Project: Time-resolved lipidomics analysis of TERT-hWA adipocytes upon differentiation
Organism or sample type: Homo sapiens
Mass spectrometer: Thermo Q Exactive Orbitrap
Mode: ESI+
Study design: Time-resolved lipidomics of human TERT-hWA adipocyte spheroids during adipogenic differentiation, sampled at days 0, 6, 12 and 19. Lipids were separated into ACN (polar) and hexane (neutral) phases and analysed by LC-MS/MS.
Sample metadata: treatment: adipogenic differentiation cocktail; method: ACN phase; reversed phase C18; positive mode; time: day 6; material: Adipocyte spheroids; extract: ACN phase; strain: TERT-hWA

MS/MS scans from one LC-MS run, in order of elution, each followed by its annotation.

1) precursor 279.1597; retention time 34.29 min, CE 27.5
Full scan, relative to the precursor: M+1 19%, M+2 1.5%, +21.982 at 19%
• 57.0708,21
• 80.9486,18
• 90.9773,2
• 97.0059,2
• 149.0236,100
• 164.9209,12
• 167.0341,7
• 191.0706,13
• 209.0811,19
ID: Main product ions: 209.0811 C11H13O4+, 149.0236 C8H5O3+, 57.0708 C4H9+. Likely formula C16H22O4 ([M+H]+, ion C16H23O4+). Likely class: Benzene and substituted derivatives. Estimated probability 0.94.
Structure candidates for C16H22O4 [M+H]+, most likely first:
2-O-pentan-2-yl 1-O-propyl benzene-1,2-dicarboxylate, CCCOC(=O)c1ccccc1C(=O)OC(C)CCC, p=0.06
Dibutyl phthalate, CCCCOC(=O)c1ccccc1C(=O)OCCCC, p=0.04
Diisobutyl phthalate, CC(C)COC(=O)c1ccccc1C(=O)OCC(C)C, p=0.03
not listed, p=0.87

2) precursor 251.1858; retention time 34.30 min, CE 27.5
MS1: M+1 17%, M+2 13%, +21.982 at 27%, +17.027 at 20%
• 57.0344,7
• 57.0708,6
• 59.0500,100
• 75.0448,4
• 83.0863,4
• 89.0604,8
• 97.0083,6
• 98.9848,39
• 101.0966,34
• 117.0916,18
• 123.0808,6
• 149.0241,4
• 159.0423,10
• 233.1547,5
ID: Fragment formulas: 117.0916 C6H13O2+, 101.0966 C6H13O+, 59.0500 C3H7O+. Likely formula C12H26O5 ([M+H]+, ion C12H27O5+). Likely class: Organooxygen compounds. Estimated probability 0.96.
Structure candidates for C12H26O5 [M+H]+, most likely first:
Tetrapropylene glycol, CC(O)COC(C)COC(C)COC(C)CO, p=0.31
1-[2-[2-(2-hydroxypropoxy)propoxy]propoxy]propan-2-ol, CC(O)COCC(C)OCC(C)OCC(C)O, p=0.06
3-[3-[3-(3-hydroxypropoxy)propoxy]propoxy]propan-1-ol, OCCCOCCCOCCCOCCCO, p=0.05
CC(O)COC(C)COCC(C)OCC(C)O, p=0.03
not listed, p=0.55

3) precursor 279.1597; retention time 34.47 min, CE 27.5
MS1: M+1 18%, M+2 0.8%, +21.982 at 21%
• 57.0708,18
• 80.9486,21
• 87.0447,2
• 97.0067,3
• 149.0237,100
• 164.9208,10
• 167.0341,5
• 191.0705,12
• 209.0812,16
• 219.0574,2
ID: Fragments: 149.0237 C8H5O3+, 57.0708 C4H9+. Likely formula C16H22O4 ([M+H]+, ion C16H23O4+). Likely class: Benzene and substituted derivatives. Estimated probability 0.94.
Structure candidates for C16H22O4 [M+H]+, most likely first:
2-O-pentan-2-yl 1-O-propyl benzene-1,2-dicarboxylate, CCCOC(=O)c1ccccc1C(=O)OC(C)CCC, p=0.05
Dibutyl phthalate, CCCCOC(=O)c1ccccc1C(=O)OCCCC, p=0.04
Diisobutyl phthalate, CC(C)COC(=O)c1ccccc1C(=O)OCC(C)C, p=0.03
not listed, p=0.88

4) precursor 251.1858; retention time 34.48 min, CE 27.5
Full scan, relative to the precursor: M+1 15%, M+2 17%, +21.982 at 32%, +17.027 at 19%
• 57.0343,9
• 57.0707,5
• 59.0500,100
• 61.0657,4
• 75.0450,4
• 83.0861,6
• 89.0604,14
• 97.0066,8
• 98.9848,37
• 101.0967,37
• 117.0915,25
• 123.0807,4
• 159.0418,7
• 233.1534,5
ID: Fragment formulas: 117.0915 C6H13O2+, 101.0967 C6H13O+, 89.0604 C4H9O2+, 59.0500 C3H7O+. Likely formula C12H26O5 ([M+H]+, ion C12H27O5+). Likely class: Organooxygen compounds. Estimated probability 0.96.
Structure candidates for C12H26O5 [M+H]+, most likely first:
Tetrapropylene glycol, CC(O)COC(C)COC(C)COC(C)CO, p=0.31
1-[2-[2-(2-hydroxypropoxy)propoxy]propoxy]propan-2-ol, CC(O)COCC(C)OCC(C)OCC(C)O, p=0.06
3-[3-[3-(3-hydroxypropoxy)propoxy]propoxy]propan-1-ol, OCCCOCCCOCCCOCCCO, p=0.05
CC(O)COC(C)COCC(C)OCC(C)O, p=0.03
not listed, p=0.55

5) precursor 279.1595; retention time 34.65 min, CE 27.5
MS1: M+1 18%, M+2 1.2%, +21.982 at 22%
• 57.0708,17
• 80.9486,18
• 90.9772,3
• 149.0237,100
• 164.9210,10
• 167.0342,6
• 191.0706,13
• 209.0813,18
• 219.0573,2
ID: Main product ions: 209.0813 C11H13O4+, 191.0706 C11H11O3+, 167.0342 C8H7O4+, 149.0237 C8H5O3+, 57.0708 C4H9+. Likely formula C16H22O4 ([M+H]+, ion C16H23O4+). Likely class: Benzene and substituted derivatives. Estimated probability 0.94.
Structure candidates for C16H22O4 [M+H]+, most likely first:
2-O-pentan-2-yl 1-O-propyl benzene-1,2-dicarboxylate, CCCOC(=O)c1ccccc1C(=O)OC(C)CCC, p=0.05
Dibutyl phthalate, CCCCOC(=O)c1ccccc1C(=O)OCCCC, p=0.04
Diisobutyl phthalate, CC(C)COC(=O)c1ccccc1C(=O)OCC(C)C, p=0.03
not listed, p=0.88

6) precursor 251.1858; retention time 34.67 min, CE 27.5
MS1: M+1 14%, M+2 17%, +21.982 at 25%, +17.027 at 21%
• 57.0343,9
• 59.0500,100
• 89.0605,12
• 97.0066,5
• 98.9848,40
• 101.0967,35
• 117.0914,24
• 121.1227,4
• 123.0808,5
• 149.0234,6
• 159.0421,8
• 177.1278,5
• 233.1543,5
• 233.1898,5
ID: Peaks explained: 117.0914 C6H13O2+, 101.0967 C6H13O+, 59.0500 C3H7O+. Likely formula C12H26O5 ([M+H]+, ion C12H27O5+). Likely class: Organooxygen compounds. Estimated probability 0.97.
Structure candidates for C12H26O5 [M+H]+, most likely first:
Tetrapropylene glycol, CC(O)COC(C)COC(C)COC(C)CO, p=0.31
1-[2-[2-(2-hydroxypropoxy)propoxy]propoxy]propan-2-ol, CC(O)COCC(C)OCC(C)OCC(C)O, p=0.06
3-[3-[3-(3-hydroxypropoxy)propoxy]propoxy]propan-1-ol, OCCCOCCCOCCCOCCCO, p=0.05
CC(O)COC(C)COCC(C)OCC(C)O, p=0.03
not listed, p=0.55

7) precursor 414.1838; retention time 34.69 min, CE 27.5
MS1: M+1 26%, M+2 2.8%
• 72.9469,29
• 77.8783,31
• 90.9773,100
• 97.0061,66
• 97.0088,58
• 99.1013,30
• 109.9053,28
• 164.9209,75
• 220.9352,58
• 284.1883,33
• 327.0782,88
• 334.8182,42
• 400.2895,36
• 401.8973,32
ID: No annotation.

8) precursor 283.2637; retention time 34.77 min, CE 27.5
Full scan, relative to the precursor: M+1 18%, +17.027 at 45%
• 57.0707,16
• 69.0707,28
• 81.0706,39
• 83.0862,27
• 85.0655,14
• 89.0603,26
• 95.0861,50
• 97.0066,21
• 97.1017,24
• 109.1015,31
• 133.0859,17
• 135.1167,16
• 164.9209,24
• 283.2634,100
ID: Assigned ions: 109.1015 C8H13+, 95.0861 C7H11+, 81.0706 C6H9+. Likely formula C18H34O2 ([M+H]+, ion C18H35O2+). Estimated probability 0.93.

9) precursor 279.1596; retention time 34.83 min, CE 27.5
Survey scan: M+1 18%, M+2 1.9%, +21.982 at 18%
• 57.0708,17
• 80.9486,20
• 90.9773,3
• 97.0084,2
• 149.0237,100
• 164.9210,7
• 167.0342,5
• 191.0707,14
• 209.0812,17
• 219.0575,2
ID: Assigned ions: 209.0812 C11H13O4+, 149.0237 C8H5O3+, 57.0708 C4H9+. Likely formula C16H22O4 ([M+H]+, ion C16H23O4+). Likely class: Benzene and substituted derivatives. Estimated probability 0.94.
Structure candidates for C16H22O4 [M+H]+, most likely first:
2-O-pentan-2-yl 1-O-propyl benzene-1,2-dicarboxylate, CCCOC(=O)c1ccccc1C(=O)OC(C)CCC, p=0.05
Dibutyl phthalate, CCCCOC(=O)c1ccccc1C(=O)OCCCC, p=0.04
Diisobutyl phthalate, CC(C)COC(=O)c1ccccc1C(=O)OCC(C)C, p=0.03
not listed, p=0.88

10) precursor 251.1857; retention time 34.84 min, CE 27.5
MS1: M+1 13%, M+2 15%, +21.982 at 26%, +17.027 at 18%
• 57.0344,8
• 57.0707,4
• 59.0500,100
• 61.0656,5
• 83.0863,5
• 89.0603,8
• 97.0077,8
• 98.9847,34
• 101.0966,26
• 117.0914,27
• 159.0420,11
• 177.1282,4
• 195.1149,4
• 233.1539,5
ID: Fragment formulas: 117.0914 C6H13O2+, 59.0500 C3H7O+. Likely formula C12H26O5 ([M+H]+, ion C12H27O5+). Likely class: Organooxygen compounds. Estimated probability 0.97.
Structure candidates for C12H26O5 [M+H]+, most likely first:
Tetrapropylene glycol, CC(O)COC(C)COC(C)COC(C)CO, p=0.31
1-[2-[2-(2-hydroxypropoxy)propoxy]propoxy]propan-2-ol, CC(O)COCC(C)OCC(C)OCC(C)O, p=0.06
3-[3-[3-(3-hydroxypropoxy)propoxy]propoxy]propan-1-ol, OCCCOCCCOCCCOCCCO, p=0.05
CC(O)COC(C)COCC(C)OCC(C)O, p=0.03
not listed, p=0.55

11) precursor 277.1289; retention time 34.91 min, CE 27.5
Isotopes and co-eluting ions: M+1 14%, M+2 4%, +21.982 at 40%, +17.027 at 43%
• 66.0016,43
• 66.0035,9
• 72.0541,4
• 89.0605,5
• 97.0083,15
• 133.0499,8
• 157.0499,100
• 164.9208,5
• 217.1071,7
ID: [M+H]+ of C12H20O7: Triethyl citrate, CCOC(=O)CC(O)(CC(=O)OCC)C(=O)OCC, or an isomer much like it. Likely class: Carboxylic acids and derivatives. Estimated probability 0.91.
Structure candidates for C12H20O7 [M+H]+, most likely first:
Triethyl citrate, CCOC(=O)CC(O)(CC(=O)OCC)C(=O)OCC, p=0.43
not listed, p=0.57
